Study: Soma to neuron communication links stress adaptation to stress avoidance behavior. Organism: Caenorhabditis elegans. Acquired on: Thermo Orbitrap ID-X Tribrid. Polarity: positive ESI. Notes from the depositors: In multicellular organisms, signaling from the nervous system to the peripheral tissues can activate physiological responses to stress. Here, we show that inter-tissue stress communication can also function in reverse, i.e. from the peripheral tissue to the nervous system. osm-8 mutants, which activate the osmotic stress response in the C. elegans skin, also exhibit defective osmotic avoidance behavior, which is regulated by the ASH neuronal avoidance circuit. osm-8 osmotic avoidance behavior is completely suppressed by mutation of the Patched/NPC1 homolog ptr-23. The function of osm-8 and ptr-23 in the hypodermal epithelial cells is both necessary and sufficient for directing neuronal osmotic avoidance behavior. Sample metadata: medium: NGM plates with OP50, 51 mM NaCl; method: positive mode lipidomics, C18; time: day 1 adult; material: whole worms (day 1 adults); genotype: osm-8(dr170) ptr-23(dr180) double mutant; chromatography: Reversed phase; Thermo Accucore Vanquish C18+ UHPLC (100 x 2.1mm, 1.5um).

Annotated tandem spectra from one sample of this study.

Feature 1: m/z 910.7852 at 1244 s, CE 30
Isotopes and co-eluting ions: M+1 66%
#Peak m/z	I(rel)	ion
95.0853	61	C7H11+
109.1009	36	C8H13+
121.1009	41	C9H13+
135.1166	32	C10H15+
287.2367	24	C20H31O+
587.5035	45	C38H67O4+
589.5189	81	C38H69O4+
611.5030	59	C40H67O4+
613.5187	50	C40H69O4+
625.5186	100	C41H69O4+
-> triacylglycerol; TG 55:6; C58H100O6; [M+NH4]+. Sum composition; the individual chains are not resolved.

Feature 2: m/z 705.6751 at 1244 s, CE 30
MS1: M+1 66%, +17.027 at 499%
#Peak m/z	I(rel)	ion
81.0697	9	C6H9+
83.0854	61	C6H11+
85.1010	32	C6H13+
95.0854	11	C7H11+
97.1010	100	C7H13+
111.1165	71	C8H15+
125.1322	34	C9H17+
139.1478	8	C10H19+
247.2422	10	C18H31+
265.2522	11	C18H33O+
-> Tentative composition C46H89O4+. (p = 0.59)

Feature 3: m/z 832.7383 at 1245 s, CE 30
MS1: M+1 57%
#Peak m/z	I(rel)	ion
95.0853	15	C7H11+
109.1009	10	C8H13+
121.1009	14	C9H13+
123.1165	7	C9H15+
135.1167	15	C10H15+
149.1323	7	C11H17+
325.2736	14	C20H37O3+
547.4717	100	C35H63O4+
548.4745	8
575.5030	64	C37H67O4+
-> [M+NH4]+ of TG 49:3, C52H94O6 (rule-based lipid annotation). Sum composition; the individual chains are not resolved.

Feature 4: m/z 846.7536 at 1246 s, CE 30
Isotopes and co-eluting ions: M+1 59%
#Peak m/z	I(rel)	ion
95.0853	77	C7H11+
109.1010	52	C8H13+
549.4839	60
550.4913	85
551.4941	74
561.4854	41	C36H65O4+
562.4912	100
563.4946	86
588.5070	62
589.5099	67
-> Lipid: TG 50:3 (C53H96O6, [M+NH4]+). Sum composition; the individual chains are not resolved.

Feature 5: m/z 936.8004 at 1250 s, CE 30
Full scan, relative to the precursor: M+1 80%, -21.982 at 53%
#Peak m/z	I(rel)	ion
107.0852	24	C8H11+
109.1011	31	C8H13+
119.0853	25	C9H11+
121.1011	33	C9H13+
131.0854	26	C10H11+
201.1638	28	C15H21+
353.3050	28	C22H41O3+
615.5347	59	C40H71O4+
617.5502	100	C40H73O4+
623.5035	40	C41H67O4+
-> Lipid: TG 57:7 (C60H102O6, [M+NH4]+).

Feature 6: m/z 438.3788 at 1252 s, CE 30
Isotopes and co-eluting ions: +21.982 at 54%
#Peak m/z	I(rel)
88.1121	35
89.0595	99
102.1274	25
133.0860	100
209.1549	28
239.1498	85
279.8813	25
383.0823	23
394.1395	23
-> The ion is C23H52NO6+. Likely class: Organooxygen compounds. (p = 0.97)

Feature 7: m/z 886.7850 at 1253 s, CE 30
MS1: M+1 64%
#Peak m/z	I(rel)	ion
95.0853	37	C7H11+
97.1010	14	C7H13+
109.1009	23	C8H13+
121.1010	18	C9H13+
123.1166	13	C9H15+
135.1167	16	C10H15+
265.2528	12	C18H33O+
587.5032	100	C38H67O4+
589.5187	93	C38H69O4+
601.5188	96	C39H69O4+
-> Level 3: TG 53:4 | C56H100O6 | [M+NH4]+. Only the total of carbons and double bonds is known.

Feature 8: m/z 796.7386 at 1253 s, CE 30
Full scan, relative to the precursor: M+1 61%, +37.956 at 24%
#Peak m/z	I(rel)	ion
95.0854	23	C7H11+
109.1009	17	C8H13+
509.4576	18
510.4590	27
523.4725	21	C33H63O4+
524.4753	45
537.4876	54	C34H65O4+
538.4910	100
551.5052	13
552.5068	30
-> Lipid: TG 46:0 (C49H94O6, [M+NH4]+). Only the total of carbons and double bonds is known.

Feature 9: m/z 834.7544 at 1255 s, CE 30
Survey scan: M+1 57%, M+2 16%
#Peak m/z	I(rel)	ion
95.0853	16	C7H11+
97.1010	8	C7H13+
109.1010	9	C8H13+
121.1009	7	C9H13+
135.1167	9	C10H15+
535.4720	8	C34H63O4+
549.4878	100	C35H65O4+
575.5034	40	C37H67O4+
577.5193	8	C37H69O4+
589.5192	8	C38H69O4+
-> Level 3: TG 49:2 | C52H96O6 | [M+NH4]+.

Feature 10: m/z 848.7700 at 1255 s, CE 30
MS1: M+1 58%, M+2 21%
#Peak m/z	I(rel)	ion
95.0853	23	C7H11+
97.1010	12	C7H13+
109.1009	16	C8H13+
265.2527	12	C18H33O+
549.4875	100	C35H65O4+
551.5035	10	C35H67O4+
561.4880	12	C36H65O4+
563.5028	46	C36H67O4+
589.5187	54	C38H69O4+
603.5344	27	C39H71O4+
-> triacylglycerol; TG 50:2; C53H98O6; [M+NH4]+.

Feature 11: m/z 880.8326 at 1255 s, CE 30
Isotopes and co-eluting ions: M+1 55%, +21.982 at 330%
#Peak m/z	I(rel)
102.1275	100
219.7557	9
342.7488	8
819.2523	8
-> The ion is C55H110NO6+. (p = 0.96)

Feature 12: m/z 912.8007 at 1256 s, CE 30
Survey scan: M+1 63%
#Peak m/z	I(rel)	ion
107.0853	24	C8H11+
109.1010	43	C8H13+
121.1010	43	C9H13+
135.1167	34	C10H15+
589.5184	100	C38H69O4+
599.5029	55	C39H67O4+
613.5192	93	C40H69O4+
615.5339	65	C40H71O4+
617.5504	26	C40H73O4+
627.5342	81	C41H71O4+
-> Lipid: TG 55:5 (C58H102O6, [M+NH4]+). Only the total of carbons and double bonds is known.

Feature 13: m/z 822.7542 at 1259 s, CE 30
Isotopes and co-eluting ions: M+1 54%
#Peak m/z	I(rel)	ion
95.0853	35	C7H11+
97.1010	17	C7H13+
109.1010	22	C8H13+
123.1165	13	C9H15+
523.4714	15	C33H63O4+
535.4716	24	C34H63O4+
537.4874	89	C34H65O4+
549.4875	100	C35H65O4+
563.5029	74	C36H67O4+
577.5183	50	C37H69O4+
-> Lipid: TG 48:1 (C51H96O6, [M+NH4]+).

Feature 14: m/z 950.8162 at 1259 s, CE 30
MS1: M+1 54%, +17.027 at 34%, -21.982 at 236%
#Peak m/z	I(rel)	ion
102.1274	19
105.0702	20	C8H9+
109.1010	21	C8H13+
121.1009	29	C9H13+
131.0855	33	C10H11+
135.1173	26	C10H15+
159.1169	22	C12H15+
201.1642	22	C15H21+
353.3045	25	C22H41O3+
631.5675	100	C44H73NO+•
-> The ion is C61H108NO6+. Likely class: Glycerolipids. (p = 1.00)

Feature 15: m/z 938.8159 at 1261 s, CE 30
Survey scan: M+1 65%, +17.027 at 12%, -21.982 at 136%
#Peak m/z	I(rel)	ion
107.0854	18	C8H11+
109.1011	29	C8H13+
119.0854	22	C9H11+
121.1008	23	C9H13+
133.1010	18	C10H13+
287.2370	21	C20H31O+
339.2891	19	C21H39O3+
617.5500	100	C40H73O4+
625.5191	47	C41H69O4+
639.5339	43	C42H71O4+
-> C60H108NO6+; most likely C60H104O6 as [M+NH4]+. No structure assigned. Likely class: Glycerolipids. (p = 1.00)

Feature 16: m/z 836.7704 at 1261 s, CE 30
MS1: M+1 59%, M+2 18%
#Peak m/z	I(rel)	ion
95.0853	26	C7H11+
97.1010	15	C7H13+
109.1009	18	C8H13+
123.1166	11	C9H15+
523.4720	16	C33H63O4+
537.4875	38	C34H65O4+
549.4877	55	C35H65O4+
551.5031	44	C35H67O4+
563.5027	34	C36H67O4+
577.5185	100	C37H69O4+
-> triacylglycerol; TG 49:1; C52H98O6; [M+NH4]+. Sum composition; the individual chains are not resolved.

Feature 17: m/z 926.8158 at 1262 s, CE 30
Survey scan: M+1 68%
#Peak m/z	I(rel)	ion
109.1009	49	C8H13+
121.1009	46	C9H13+
123.1166	24	C9H15+
135.1169	26	C10H15+
603.5349	94	C39H71O4+
605.5497	65	C39H73O4+
613.5187	60	C40H69O4+
625.5184	51	C41H69O4+
627.5340	100	C41H71O4+
629.5490	24	C41H73O4+
-> Lipid: TG 56:5 (C59H104O6, [M+NH4]+).

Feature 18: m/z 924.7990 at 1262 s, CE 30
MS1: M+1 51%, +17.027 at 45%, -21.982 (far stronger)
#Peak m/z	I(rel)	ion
109.1007	38	C8H13+
111.0437	100	C6H7O2+
119.0856	23	C9H11+
131.0857	28	C10H11+
135.1171	23	C10H15+
201.1642	28	C15H21+
603.5351	36	C39H71O4+
605.5517	83	C42H71NO+•
611.5067	23
651.5543	41	C40H75O6+
-> The ion is C59H106NO6+. Likely class: Glycerolipids. (p = 0.98)

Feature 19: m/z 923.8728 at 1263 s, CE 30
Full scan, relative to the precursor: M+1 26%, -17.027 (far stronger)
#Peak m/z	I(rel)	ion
102.1272	100	C6H16N+
103.1314	20
111.0443	26	C6H7O2+
131.0848	16	C10H11+
174.1114	16	C8H16NO3+
201.1629	16	C15H21+
568.4998	16
605.5557	19
651.5613	24
846.7570	16
-> The ion is C57H115N2O6+. Another ion of the same compound would help confirm this. (p = 0.95)

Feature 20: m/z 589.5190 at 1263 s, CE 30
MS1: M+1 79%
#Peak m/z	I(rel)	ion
67.0541	16	C5H7+
69.0698	26	C5H9+
81.0698	28	C6H9+
83.0854	26	C6H11+
95.0853	40	C7H11+
97.1010	28	C7H13+
109.1008	25	C8H13+
121.1009	20	C9H13+
135.1170	19	C10H15+
589.5190	100	C38H69O4+ precursor
-> The ion is C38H69O4+. Likely class: Glycerolipids. (p = 0.99)

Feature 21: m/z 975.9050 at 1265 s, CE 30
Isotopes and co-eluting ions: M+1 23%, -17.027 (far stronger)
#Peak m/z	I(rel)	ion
101.9657	4
102.1275	100	C6H16N+
103.1310	25
190.8551	4
649.0338	4
-> The ion is C61H119N2O6+. Another ion of the same compound would help confirm this. (p = 0.93)

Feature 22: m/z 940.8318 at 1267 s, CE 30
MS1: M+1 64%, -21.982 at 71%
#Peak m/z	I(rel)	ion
107.0852	18	C8H11+
109.1009	31	C8H13+
121.1009	31	C9H13+
135.1168	24	C10H15+
289.2527	24	C20H33O+
615.5350	19	C40H71O4+
617.5502	100	C40H73O4+
627.5342	95	C41H71O4+
641.5504	79	C42H73O4+
643.5614	16
-> Level 3: TG 57:5 | C60H106O6 | [M+NH4]+.

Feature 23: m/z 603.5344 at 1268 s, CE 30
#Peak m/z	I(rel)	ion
69.0700	15	C5H9+
81.0696	31	C6H9+
83.0850	31	C6H11+
95.0852	30	C7H11+
97.1012	30	C7H13+
109.1011	19	C8H13+
121.1011	15	C9H13+
135.1166	15	C10H15+
265.2537	13
603.5355	100	C39H71O4+ precursor
-> The ion is C39H71O4+. Likely class: Glycerolipids. (p = 1.00)

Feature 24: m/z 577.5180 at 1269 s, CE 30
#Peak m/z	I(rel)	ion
69.0698	24	C5H9+
81.0699	20	C6H9+
83.0855	22	C6H11+
85.1013	13	C6H13+
95.0852	38	C7H11+
97.1014	18	C7H13+
109.1011	18	C8H13+
123.1167	13	C9H15+
135.1163	14	C10H15+
577.5193	100	C37H69O4+ precursor
-> The ion is C37H69O4+. Likely class: Glycerolipids. (p = 1.00)

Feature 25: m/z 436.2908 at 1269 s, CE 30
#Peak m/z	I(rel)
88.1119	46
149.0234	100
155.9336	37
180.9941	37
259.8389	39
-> No annotation.

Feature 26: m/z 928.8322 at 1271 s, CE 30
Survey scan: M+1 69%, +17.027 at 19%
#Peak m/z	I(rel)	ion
97.1010	22	C7H13+
109.1008	40	C8H13+
121.1009	27	C9H13+
123.1167	24	C9H15+
603.5335	27	C39H71O4+
605.5502	72	C39H73O4+
615.5341	100	C40H71O4+
627.5339	46	C41H71O4+
629.5497	87	C41H73O4+
631.5659	51	C41H75O4+
-> Level 3: TG 56:4 | C59H106O6 | [M+NH4]+. Sum composition; the individual chains are not resolved.

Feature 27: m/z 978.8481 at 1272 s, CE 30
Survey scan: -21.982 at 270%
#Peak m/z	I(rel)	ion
102.1271	54
140.1804	38
466.0868	38
597.5735	33
659.5971	100	C43H79O4+
-> The ion is C63H112NO6+. Likely class: Glycerolipids. (p = 0.96)

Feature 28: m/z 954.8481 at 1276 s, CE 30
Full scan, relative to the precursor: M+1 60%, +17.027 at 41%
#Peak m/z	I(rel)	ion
107.0854	11	C8H11+
109.1010	19	C8H13+
121.1009	15	C9H13+
135.1166	14	C10H15+
149.1325	9	C11H17+
289.2524	14	C20H33O+
631.5647	52	C41H75O4+
633.5775	9
641.5501	100	C42H73O4+
642.5533	11
-> [M+NH4]+ of TG 58:5, C61H108O6 (rule-based lipid annotation).

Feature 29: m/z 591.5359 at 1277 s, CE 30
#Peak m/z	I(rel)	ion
69.0699	24	C5H9+
71.0854	16	C5H11+
81.0698	18	C6H9+
83.0853	21	C6H11+
83.8838	11
85.1011	14	C6H13+
95.0854	29	C7H11+
97.1009	21	C7H13+
109.1010	19	C8H13+
591.5342	100	C38H71O4+ precursor
-> The ion is C38H71O4+. Likely class: Glycerolipids. (p = 0.95)

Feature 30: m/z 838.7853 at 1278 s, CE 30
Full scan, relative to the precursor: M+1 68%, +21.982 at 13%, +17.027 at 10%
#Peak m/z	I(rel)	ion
95.0853	18	C7H11+
109.1010	17	C8H13+
123.1173	8	C9H15+
239.2377	8
537.4872	43	C34H65O4+
551.5035	50	C35H67O4+
565.5187	100	C36H69O4+
566.5228	8
579.5346	29	C37H71O4+
593.5507	15	C38H73O4+
-> Lipid: TG 49:0 (C52H100O6, [M+NH4]+). Sum composition; the individual chains are not resolved.

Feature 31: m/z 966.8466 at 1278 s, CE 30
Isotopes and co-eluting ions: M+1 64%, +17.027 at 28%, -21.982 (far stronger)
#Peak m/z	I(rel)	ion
117.0699	18	C9H9+
119.0859	16	C9H11+
121.1010	14	C9H13+
131.0857	25	C10H11+
145.1008	16	C11H13+
173.1329	14	C13H17+
201.1637	37	C15H21+
267.2102	18	C20H27+
353.3058	16
647.5970	100	C42H79O4+
-> C62H112NO6+; most likely C62H108O6 as [M+NH4]+. No structure assigned. Likely class: Glycerolipids. (p = 1.00)

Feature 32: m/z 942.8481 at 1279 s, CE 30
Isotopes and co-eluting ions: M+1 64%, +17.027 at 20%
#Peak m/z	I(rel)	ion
109.1009	32	C8H13+
121.1010	21	C9H13+
135.1166	18	C10H15+
615.5346	20	C40H71O4+
617.5499	39	C40H73O4+
619.5677	33
629.5494	100	C41H73O4+
641.5498	20	C42H73O4+
643.5654	40	C42H75O4+
645.5814	24	C42H77O4+
-> triacylglycerol; TG 57:4; C60H108O6; [M+NH4]+. Sum composition; the individual chains are not resolved.

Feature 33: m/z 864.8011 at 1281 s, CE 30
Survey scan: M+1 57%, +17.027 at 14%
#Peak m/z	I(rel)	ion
95.0853	29	C7H11+
97.1010	14	C7H13+
109.1010	19	C8H13+
123.1167	11	C9H15+
551.5035	27	C35H67O4+
563.5032	79	C36H67O4+
577.5184	17	C37H69O4+
579.5344	72	C37H71O4+
591.5344	100	C38H71O4+
619.5662	10	C40H75O4+
-> Lipid: TG 51:1 (C54H102O6, [M+NH4]+).

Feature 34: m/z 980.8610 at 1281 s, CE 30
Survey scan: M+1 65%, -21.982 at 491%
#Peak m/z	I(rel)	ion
109.1009	32	C8H13+
111.0437	81	C6H7O2+
123.1167	21	C9H15+
145.1010	21	C11H13+
201.1639	38	C15H21+
339.2909	33	C24H37N+•
377.3056	20
623.5031	26	C41H67O4+
661.6129	100	C43H81O4+
679.5851	39	C42H79O6+
-> The ion is C63H114NO6+. Likely class: Glycerolipids. (p = 0.99)

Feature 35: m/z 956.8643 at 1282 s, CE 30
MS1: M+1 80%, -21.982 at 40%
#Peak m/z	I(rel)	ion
109.1009	34	C8H13+
121.1009	20	C9H13+
123.1165	18	C9H15+
599.5060	24
627.5328	24	C41H71O4+
631.5658	50	C41H75O4+
633.5818	33	C41H77O4+
643.5649	100	C42H75O4+
657.5832	31
659.5939	32
-> Lipid: TG 58:4 (C61H110O6, [M+NH4]+). Only the total of carbons and double bonds is known.

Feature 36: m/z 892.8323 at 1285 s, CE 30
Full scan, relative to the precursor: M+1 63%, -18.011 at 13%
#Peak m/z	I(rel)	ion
95.0853	25	C7H11+
97.1010	16	C7H13+
109.1009	21	C8H13+
123.1165	13	C9H15+
577.5186	16	C37H69O4+
579.5343	27	C37H71O4+
591.5342	60	C38H71O4+
593.5499	61	C38H73O4+
605.5499	100	C39H73O4+
633.5822	14	C41H77O4+
-> [M+NH4]+ of TG 53:1, C56H106O6 (rule-based lipid annotation).

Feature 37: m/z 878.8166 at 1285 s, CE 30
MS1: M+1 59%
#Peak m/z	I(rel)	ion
95.0853	39	C7H11+
97.1010	26	C7H13+
109.1009	30	C8H13+
565.5187	39	C36H69O4+
577.5186	100	C37H69O4+
579.5344	27	C37H71O4+
591.5342	87	C38H71O4+
593.5503	80	C38H73O4+
605.5501	70	C39H73O4+
619.5655	19	C40H75O4+
-> [M+NH4]+ of TG 52:1, C55H104O6 (rule-based lipid annotation). Sum composition; the individual chains are not resolved.

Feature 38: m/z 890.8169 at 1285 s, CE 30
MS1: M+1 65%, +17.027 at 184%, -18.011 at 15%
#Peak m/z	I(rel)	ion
95.0853	36	C7H11+
97.1010	22	C7H13+
109.1008	28	C8H13+
123.1167	19	C9H15+
577.5189	87	C37H69O4+
589.5193	40	C38H69O4+
591.5345	64	C38H71O4+
603.5333	61	C39H71O4+
605.5486	100	C39H73O4+
617.5469	19
-> triacylglycerol; TG 53:2; C56H104O6; [M+NH4]+. Sum composition; the individual chains are not resolved.
